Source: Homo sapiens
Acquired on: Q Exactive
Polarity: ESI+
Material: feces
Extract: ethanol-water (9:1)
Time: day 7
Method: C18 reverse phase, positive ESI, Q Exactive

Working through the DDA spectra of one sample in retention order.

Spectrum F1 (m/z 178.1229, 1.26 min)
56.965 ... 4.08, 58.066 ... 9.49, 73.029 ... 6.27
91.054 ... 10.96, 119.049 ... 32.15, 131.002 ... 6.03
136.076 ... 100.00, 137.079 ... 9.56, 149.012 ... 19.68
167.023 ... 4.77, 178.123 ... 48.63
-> Ion formula C11H16NO+; adduct and structure open.
Candidates, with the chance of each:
  0.16 Deterenol, CC(C)NCC(O)c1ccc(O)cc1 as [M+H-H2O]+
  0.09 trimethyl(phenacyl)azanium, C[N+](C)(C)CC(=O)c1ccccc1 as [M]+
  0.75 none of these
Peaks:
  58.066 C3H8N+
  91.054 C7H7+ (C4H9NO lost)
  119.049 C8H7O+ (C3H9N lost)
  136.076 C8H10NO+ (C3H6 lost)
  178.123 precursor

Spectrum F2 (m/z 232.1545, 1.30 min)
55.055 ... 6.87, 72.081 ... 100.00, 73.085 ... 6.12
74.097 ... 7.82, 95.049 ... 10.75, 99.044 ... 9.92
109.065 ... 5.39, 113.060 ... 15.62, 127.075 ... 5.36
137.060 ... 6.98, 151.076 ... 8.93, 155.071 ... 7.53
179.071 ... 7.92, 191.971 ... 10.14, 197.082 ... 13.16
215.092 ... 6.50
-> Ion formula C11H22NO4+; adduct and structure open.
Peaks:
  55.055 C4H7+
  95.049 C6H7O+
  99.044 C5H7O2+
  109.065 C7H9O+
  113.060 C6H9O2+
  127.075 C7H11O2+
  137.060 C8H9O2+ (C3H13NO2 lost)
  151.076 C9H11O2+ (C2H11NO2 lost)
  155.071 C8H11O3+ (C3H11NO lost)

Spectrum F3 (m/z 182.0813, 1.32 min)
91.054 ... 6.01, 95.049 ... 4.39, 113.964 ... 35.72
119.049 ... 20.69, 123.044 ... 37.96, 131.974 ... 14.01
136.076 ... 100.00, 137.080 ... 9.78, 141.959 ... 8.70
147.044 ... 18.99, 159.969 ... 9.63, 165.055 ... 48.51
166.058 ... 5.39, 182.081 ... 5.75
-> C9H11NO3, [M+H]+: Tyrosine or an isomer (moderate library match). NC(Cc1ccc(O)cc1)C(=O)O.
Peaks:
  91.054 C7H7+ (C2H5NO3 lost)
  95.049 C6H7O+ (C3H5NO2 lost)
  119.049 C8H7O+ (CH5NO2 lost)
  123.044 C7H7O2+ (C2H5NO lost)
  136.076 C8H10NO+ (CH2O2 lost)
  147.044 C9H7O2+ (H2O + NH3 lost)
  165.055 C9H9O3+ (NH3 lost)
  182.081 precursor

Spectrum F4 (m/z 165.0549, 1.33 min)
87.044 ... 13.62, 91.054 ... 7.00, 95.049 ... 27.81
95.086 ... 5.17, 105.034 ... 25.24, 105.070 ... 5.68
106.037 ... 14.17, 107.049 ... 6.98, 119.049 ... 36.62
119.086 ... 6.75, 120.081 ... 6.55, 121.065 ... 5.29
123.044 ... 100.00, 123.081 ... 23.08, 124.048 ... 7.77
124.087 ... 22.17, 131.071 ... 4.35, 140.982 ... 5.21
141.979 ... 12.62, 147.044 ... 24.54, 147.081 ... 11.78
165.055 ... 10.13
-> Ion formula C9H9O3+; adduct and structure open.
Peaks:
  91.054 C7H7+ (C2H2O3 lost)
  95.049 C6H7O+ (C3H2O2 lost)
  105.034 C7H5O+ (C2H4O2 lost)
  107.049 C7H7O+ (C2H2O2 lost)
  119.049 C8H7O+ (CH2O2 lost)
  121.065 C8H9O+ (CO2 lost)
  123.044 C7H7O2+ (C2H2O lost)
  147.044 C9H7O2+ (H2O lost)
  165.055 precursor

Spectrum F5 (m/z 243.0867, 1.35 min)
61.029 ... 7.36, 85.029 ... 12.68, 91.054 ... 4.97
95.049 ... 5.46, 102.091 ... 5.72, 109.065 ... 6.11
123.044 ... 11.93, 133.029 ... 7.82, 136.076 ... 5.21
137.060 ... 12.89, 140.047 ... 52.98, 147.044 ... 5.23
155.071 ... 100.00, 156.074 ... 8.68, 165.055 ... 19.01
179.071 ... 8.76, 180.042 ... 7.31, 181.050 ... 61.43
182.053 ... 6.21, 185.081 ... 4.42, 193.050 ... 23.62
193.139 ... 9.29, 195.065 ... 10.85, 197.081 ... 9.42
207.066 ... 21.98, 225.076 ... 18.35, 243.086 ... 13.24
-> Ion C11H15O6+, likely [M+H]+ of C11H14O6; structure open. Likely class: Organooxygen compounds.
Candidates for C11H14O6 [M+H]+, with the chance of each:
  0.48 2,3-dihydroxy-1-(4-hydroxy-3,5-dimethoxyphenyl)propan-1-one, COc1cc(C(=O)C(O)CO)cc(OC)c1O
  0.04 methyl 2-hydroxy-2-(4-hydroxy-3,5-dimethoxyphenyl)acetate, COC(=O)C(O)c1cc(OC)c(O)c(OC)c1
  0.48 none of these
Peaks:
  61.029 C2H5O2+
  85.029 C4H5O2+
  91.054 C7H7+
  95.049 C6H7O+
  109.065 C7H9O+
  123.044 C7H7O2+
  133.029 C8H5O2+
  137.060 C8H9O2+
  140.047 C7H8O3+•
  147.044 C9H7O2+ (C2H8O4 lost)
  155.071 C8H11O3+ (C3H4O3 lost)
  165.055 C9H9O3+ (C2H6O3 lost)
  179.071 C10H11O3+ (CH2O2 + H2O lost)
  181.050 C9H9O4+ (C2H6O2 lost)
  185.081 C9H13O4+ (C2H2O2 lost)
  193.050 C10H9O4+ (CH6O2 lost)
  195.065 C10H11O4+ (CH4O2 lost)
  197.081 C10H13O4+ (CH2O2 lost)
  207.066 C11H11O4+ (2 H2O lost)
  225.076 C11H13O5+ (H2O lost)
  243.086 precursor

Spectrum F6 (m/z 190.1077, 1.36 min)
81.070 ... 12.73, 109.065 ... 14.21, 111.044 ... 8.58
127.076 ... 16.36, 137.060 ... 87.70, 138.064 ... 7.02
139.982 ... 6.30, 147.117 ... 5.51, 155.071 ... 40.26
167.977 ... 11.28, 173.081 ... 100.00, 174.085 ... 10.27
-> Ion C8H16NO4+, likely [M+NH4]+ of C8H12O4; structure open.
Peaks:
  81.070 C6H9+
  109.065 C7H9O+ (CH7NO3 lost)
  111.044 C6H7O2+ (C2H9NO2 lost)
  127.076 C7H11O2+ (CH5NO2 lost)
  137.060 C8H9O2+ (2 H2O + NH3 lost)
  155.071 C8H11O3+ (H2O + NH3 lost)
  173.081 C8H13O4+ (NH3 lost)

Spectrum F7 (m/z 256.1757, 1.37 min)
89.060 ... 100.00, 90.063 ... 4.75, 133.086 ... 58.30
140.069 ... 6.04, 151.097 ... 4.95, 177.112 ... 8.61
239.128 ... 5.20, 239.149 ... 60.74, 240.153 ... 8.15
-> Best structure, with high confidence: pentaethylene glycol, OCCOCCOCCOCCOCCO (C10H22O6, [M+NH4]+). Likely class: Organooxygen compounds.
Candidates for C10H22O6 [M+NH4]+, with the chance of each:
  0.90 pentaethylene glycol, OCCOCCOCCOCCOCCO
  0.10 none of these
Peaks:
  89.060 C4H9O2+ (*CCOCCO)
  133.086 C6H13O3+ (*CCOCCOCCO)
  151.097 C6H15O4+ (*OCCOCCOCCO)
  177.112 C8H17O4+ (*CCOCCOCCOCCO)
  239.149 C10H23O6+ (NH3 lost)

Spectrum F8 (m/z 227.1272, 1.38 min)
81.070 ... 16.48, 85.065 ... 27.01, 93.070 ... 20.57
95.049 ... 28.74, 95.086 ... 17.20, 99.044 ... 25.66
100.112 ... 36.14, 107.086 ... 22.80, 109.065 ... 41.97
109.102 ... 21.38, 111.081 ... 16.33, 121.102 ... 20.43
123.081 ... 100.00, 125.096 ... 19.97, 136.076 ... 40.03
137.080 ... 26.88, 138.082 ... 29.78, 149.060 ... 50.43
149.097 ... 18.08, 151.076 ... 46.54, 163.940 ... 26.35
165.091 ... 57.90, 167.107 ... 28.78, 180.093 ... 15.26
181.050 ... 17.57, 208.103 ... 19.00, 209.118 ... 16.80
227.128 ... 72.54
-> Ion C12H19O4+, likely [M+H]+ of C12H18O4; structure open.
Peaks:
  81.070 C6H9+
  85.065 C5H9O+
  93.070 C7H9+
  95.049 C6H7O+
  95.086 C7H11+
  99.044 C5H7O2+
  107.086 C8H11+
  109.065 C7H9O+
  109.102 C8H13+
  111.081 C7H11O+
  121.102 C9H13+
  123.081 C8H11O+
  125.096 C8H13O+
  149.060 C9H9O2+ (C3H10O2 lost)
  149.097 C10H13O+ (C2H6O3 lost)
  151.076 C9H11O2+ (C3H8O2 lost)
  165.091 C10H13O2+ (C2H6O2 lost)
  167.107 C10H15O2+ (C2H4O2 lost)
  209.118 C12H17O3+ (H2O lost)
  227.128 precursor

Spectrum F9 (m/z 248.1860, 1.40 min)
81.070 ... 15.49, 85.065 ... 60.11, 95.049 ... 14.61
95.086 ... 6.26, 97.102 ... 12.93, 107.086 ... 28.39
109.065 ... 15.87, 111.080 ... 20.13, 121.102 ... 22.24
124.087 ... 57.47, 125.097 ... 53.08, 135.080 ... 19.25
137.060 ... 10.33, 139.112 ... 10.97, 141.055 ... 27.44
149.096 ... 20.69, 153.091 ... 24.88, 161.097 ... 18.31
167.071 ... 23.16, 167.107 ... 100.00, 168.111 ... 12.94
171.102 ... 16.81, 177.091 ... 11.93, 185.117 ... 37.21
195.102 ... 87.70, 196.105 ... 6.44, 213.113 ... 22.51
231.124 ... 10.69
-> Ion C12H26NO4+, likely [M+NH4]+ of C12H22O4; structure open.
Peaks:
  81.070 C6H9+
  85.065 C5H9O+
  95.049 C6H7O+
  95.086 C7H11+
  97.102 C7H13+
  107.086 C8H11+
  109.065 C7H9O+
  111.080 C7H11O+
  121.102 C9H13+
  125.097 C8H13O+
  135.080 C9H11O+
  139.112 C9H15O+
  149.096 C10H13O+ (C2H13NO3 lost)
  153.091 C9H13O2+ (C3H13NO2 lost)
  167.107 C10H15O2+ (C2H11NO2 lost)
  171.102 C9H15O3+ (C3H11NO lost)
  185.117 C10H17O3+ (C2H9NO lost)

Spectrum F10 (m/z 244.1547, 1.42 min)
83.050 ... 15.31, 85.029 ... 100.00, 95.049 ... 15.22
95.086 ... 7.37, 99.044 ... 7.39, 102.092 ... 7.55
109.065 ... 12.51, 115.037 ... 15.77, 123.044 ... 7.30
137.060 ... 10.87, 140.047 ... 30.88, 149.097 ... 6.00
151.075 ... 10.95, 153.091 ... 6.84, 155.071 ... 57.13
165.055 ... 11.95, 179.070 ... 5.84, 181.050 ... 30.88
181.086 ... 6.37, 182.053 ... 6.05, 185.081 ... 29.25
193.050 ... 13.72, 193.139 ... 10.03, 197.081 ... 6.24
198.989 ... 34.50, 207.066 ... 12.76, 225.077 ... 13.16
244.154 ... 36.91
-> Level 3: CAR 5:1 | C12H21NO4 | [M+H]+.
Peaks:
  83.050 C5H7O+
  85.029 C4H5O2+
  95.049 C6H7O+
  95.086 C7H11+
  99.044 C5H7O2+
  102.092 C5H12NO+
  109.065 C7H9O+
  123.044 C7H7O2+
  140.047 C7H8O3+•
  149.097 C10H13O+ (C2H9NO3 lost)
  151.075 C9H11O2+ (C3H11NO2 lost)
  153.091 C9H13O2+ (C3H9NO2 lost)
  155.071 C8H11O3+ (C4H11NO lost)
  181.086 C10H13O3+ (C2H9NO lost)
  185.081 C9H13O4+ (C3H9N lost)
  244.154 precursor

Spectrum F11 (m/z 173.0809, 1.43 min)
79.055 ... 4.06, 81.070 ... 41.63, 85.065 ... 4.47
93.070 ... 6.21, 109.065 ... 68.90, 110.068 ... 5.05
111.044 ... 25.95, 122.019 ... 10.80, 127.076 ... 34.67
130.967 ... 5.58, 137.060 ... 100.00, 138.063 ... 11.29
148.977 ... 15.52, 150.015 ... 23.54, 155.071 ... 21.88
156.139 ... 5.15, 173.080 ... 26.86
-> Ion formula C8H13O4+; adduct and structure open.
Peaks:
  79.055 C6H7+ (C2H6O4 lost)
  81.070 C6H9+ (C2H4O4 lost)
  85.065 C5H9O+ (C3H4O3 lost)
  93.070 C7H9+ (CH4O4 lost)
  109.065 C7H9O+ (CH2O2 + H2O lost)
  111.044 C6H7O2+ (C2H6O2 lost)
  127.076 C7H11O2+ (CH2O2 lost)
  137.060 C8H9O2+ (2 H2O lost)
  155.071 C8H11O3+ (H2O lost)
  173.080 precursor

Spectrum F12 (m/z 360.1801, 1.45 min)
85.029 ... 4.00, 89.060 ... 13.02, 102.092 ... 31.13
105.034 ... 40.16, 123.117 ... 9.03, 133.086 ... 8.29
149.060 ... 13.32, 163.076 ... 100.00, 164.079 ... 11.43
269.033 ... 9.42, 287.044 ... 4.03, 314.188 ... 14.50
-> Ion formula C20H26NO5+; adduct and structure open.
Peaks:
  85.029 C4H5O2+
  102.092 C5H12NO+
  105.034 C7H5O+
  123.117 C9H15+
  149.060 C9H9O2+
  163.076 C10H11O2+

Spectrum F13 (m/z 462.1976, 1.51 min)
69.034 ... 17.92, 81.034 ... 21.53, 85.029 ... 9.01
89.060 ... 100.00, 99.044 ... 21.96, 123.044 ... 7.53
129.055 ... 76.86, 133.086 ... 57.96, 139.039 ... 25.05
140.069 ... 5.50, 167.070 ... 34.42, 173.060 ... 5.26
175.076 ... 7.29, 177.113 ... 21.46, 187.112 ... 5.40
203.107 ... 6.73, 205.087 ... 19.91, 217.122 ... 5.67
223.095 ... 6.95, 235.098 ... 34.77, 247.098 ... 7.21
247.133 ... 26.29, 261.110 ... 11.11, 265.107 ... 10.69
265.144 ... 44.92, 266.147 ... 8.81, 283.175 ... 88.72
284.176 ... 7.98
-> Ion C20H32NO11+, likely [M+NH4]+ of C20H28O11; structure open.
Peaks:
  69.034 C4H5O+
  81.034 C5H5O+
  85.029 C4H5O2+
  89.060 C4H9O2+
  99.044 C5H7O2+
  123.044 C7H7O2+
  129.055 C6H9O3+
  133.086 C6H13O3+
  139.039 C7H7O3+
  167.070 C9H11O3+
  173.060 C11H9O2+
  175.076 C11H11O2+
  177.113 C8H17O4+
  187.112 C13H15O+
  203.107 C13H15O2+
  205.087 C12H13O3+
  217.122 C14H17O2+
  235.098 C13H15O4+
  247.098 C14H15O4+
  247.133 C15H19O3+
  265.107 C14H17O5+
  265.144 C15H21O4+
  283.175 C12H27O7+

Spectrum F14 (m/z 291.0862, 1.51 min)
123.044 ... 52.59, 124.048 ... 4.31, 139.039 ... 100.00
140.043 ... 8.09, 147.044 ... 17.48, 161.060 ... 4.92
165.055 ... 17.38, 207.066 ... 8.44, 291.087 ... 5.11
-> C15H14O6, seen as [M+H]+. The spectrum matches epicatechin, Oc1cc(O)c2c(c1)OC(c1ccc(O)c(O)c1)C(O)C2 (MSI level 2). Ambiguous: 3`,4,4`,5,7-Pentahydroxyflavan (Oc1cc(O)c2c(c1)OC(c1ccc(O)c(O)c1)CC2O) fits too. Class: Flavonoids.
Peaks:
  123.044 C7H7O2+
  139.039 C7H7O3+
  147.044 C9H7O2+
  161.060 C10H9O2+
  165.055 C9H9O3+
  207.066 C11H11O4+ (C4H4O2 lost)
  291.087 precursor

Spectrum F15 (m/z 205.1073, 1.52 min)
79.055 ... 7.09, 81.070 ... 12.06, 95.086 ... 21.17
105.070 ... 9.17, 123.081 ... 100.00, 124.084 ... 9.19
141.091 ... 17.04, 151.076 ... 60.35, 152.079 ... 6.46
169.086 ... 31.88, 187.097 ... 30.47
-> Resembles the [M+H]+ spectrum of Hydroxysebacic acid (O=C(O)CCCCCCC(O)CC(=O)O, m/z 219.1227); the precursor differs by -CH2. Ion C9H17O5+, neutral C9H16O5. The scaffold is a hypothesis.
Peaks:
  79.055 C6H7+
  81.070 C6H9+
  95.086 C7H11+
  105.070 C8H9+
  123.081 C8H11O+ (CH6O4 lost)
  141.091 C8H13O2+ (CH2O2 + H2O lost)
  151.076 C9H11O2+ (3 H2O lost)
  169.086 C9H13O3+ (2 H2O lost)
  187.097 C9H15O4+ (H2O lost)

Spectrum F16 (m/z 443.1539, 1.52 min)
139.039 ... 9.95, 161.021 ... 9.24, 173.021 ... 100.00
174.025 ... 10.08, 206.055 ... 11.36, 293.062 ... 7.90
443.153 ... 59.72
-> Ion C18H28NaO11+, likely [M+Na]+ of C18H28O11; structure open.
Peaks:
  139.039 C7H7O3+
  161.021 C7H6NaO3+
  173.021 C8H6NaO3+
  206.055 C9H11NaO4+•
  293.062 C12H14NaO7+
  443.153 precursor

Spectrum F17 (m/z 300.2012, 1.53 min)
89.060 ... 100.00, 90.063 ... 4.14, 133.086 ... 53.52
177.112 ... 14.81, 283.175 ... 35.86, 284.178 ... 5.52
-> Best structure, with high confidence: Hexaethylene glycol, OCCOCCOCCOCCOCCOCCO (C12H26O7, [M+NH4]+). Likely class: Organooxygen compounds.
Candidates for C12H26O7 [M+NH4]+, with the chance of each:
  0.94 Hexaethylene glycol, OCCOCCOCCOCCOCCOCCO
  0.06 none of these
Peaks:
  89.060 C4H9O2+ (*CCOCCO)
  133.086 C6H13O3+ (*CCOCCOCCO)
  283.175 C12H27O7+ (NH3 lost)

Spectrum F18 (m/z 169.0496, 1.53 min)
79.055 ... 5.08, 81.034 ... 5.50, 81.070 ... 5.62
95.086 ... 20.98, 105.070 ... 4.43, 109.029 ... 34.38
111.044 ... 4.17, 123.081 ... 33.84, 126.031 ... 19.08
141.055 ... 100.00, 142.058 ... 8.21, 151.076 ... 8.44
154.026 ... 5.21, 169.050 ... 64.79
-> Ion C8H9O4+, likely [M+H]+ of C8H8O4; structure open.
Candidates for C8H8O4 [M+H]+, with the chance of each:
  0.18 2,6-Dimethoxyquinone, COC1=CC(=O)C=C(OC)C1=O
  0.14 2,5-Dimethoxy-1,4-benzoquinone, COC1=CC(=O)C(OC)=CC1=O
  0.05 4,5-dimethoxycyclohexa-3,5-diene-1,2-dione, COC1=CC(=O)C(=O)C=C1OC
  0.04 3,5-dimethoxycyclohexa-3,5-diene-1,2-dione, COC1=CC(=O)C(=O)C(OC)=C1
  0.59 none of these
Peaks:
  79.055 C6H7+ (C2H2O4 lost)
  81.034 C5H5O+ (C3H4O3 lost)
  81.070 C6H9+ (C2O4 lost)
  109.029 C6H5O2+ (C2H4O2 lost)
  111.044 C6H7O2+ (C2H2O2 lost)
  126.031 C6H6O3+•
  141.055 C7H9O3+ (CO lost)
  169.050 precursor

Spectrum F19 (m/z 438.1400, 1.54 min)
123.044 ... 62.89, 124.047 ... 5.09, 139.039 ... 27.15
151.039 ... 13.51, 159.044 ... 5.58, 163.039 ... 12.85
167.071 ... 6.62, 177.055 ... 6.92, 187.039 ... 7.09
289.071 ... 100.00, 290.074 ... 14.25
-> Ion C20H24NO10+, likely [M+NH4]+ of C20H20O10; structure open. Likely class: Flavonoids.
Peaks:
  123.044 C7H7O2+
  139.039 C7H7O3+
  151.039 C8H7O3+
  159.044 C10H7O2+
  163.039 C9H7O3+
  167.071 C9H11O3+
  177.055 C10H9O3+
  187.039 C11H7O3+
  289.071 C15H13O6+

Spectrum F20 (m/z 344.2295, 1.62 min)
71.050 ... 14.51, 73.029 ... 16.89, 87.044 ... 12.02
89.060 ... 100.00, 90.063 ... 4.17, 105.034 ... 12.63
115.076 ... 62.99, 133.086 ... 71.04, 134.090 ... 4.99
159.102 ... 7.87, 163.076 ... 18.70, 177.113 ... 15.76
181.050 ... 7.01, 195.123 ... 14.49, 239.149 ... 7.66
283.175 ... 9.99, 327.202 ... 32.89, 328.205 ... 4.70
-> Best structure, with high confidence: heptaethylene glycol, OCCOCCOCCOCCOCCOCCOCCO (C14H30O8, [M+NH4]+). Likely class: Organooxygen compounds.
Candidates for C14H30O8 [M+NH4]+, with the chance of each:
  0.90 heptaethylene glycol, OCCOCCOCCOCCOCCOCCOCCO
  0.10 none of these
Peaks:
  71.050 C4H7O+
  73.029 C3H5O2+
  87.044 C4H7O2+
  89.060 C4H9O2+ (*CCOCCO)
  105.034 C7H5O+
  115.076 C6H11O2+
  133.086 C6H13O3+ (*CCOCCOCCO)
  159.102 C8H15O3+
  163.076 C10H11O2+
  177.113 C8H17O4+ (*CCOCCOCCOCCO)
  195.123 C8H19O5+ (*OCCOCCOCCOCCO)
  239.149 C10H23O6+ (*OCCOCCOCCOCCOCCO)
  283.175 C12H27O7+ (*OCCOCCOCCOCCOCCOCCO)
  327.202 C14H31O8+ (NH3 lost)

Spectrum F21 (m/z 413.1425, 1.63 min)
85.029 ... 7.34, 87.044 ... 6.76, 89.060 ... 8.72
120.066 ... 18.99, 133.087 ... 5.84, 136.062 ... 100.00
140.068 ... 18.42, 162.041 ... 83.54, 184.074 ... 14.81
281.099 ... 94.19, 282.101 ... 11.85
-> Formula C15H20N6O8, ion [M+H]+. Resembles N6-Threonylcarbamoyladenosine (CC(O)C(NC(=O)Nc1ncnc2c1ncn2C1OC(CO)C(O)C1O)C(=O)O) but not peak for peak; possibly an isomer. Compound class: Nucleosides, nucleotides, and analogues > Purine nucleosides.
Peaks:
  85.029 C4H5O2+
  120.066 C4H10NO3+
  136.062 C5H6N5+
  162.041 C6H4N5O+
  281.099 C10H13N6O4+

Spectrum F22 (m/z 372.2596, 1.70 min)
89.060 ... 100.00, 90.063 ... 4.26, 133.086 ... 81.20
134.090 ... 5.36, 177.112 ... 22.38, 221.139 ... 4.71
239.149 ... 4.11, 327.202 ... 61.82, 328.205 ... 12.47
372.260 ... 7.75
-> Ion C16H38NO8+, likely [M+NH4]+ of C16H34O8; structure open. Likely class: Organooxygen compounds.
Candidates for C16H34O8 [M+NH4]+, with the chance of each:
  0.20 CCOCCOCCOCCOCCOCCOCCOCCO
  0.80 none of these
Peaks:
  89.060 C4H9O2+
  133.086 C6H13O3+
  177.112 C8H17O4+
  239.149 C10H23O6+
  327.202 C14H31O8+ (C2H7N lost)
  372.260 precursor
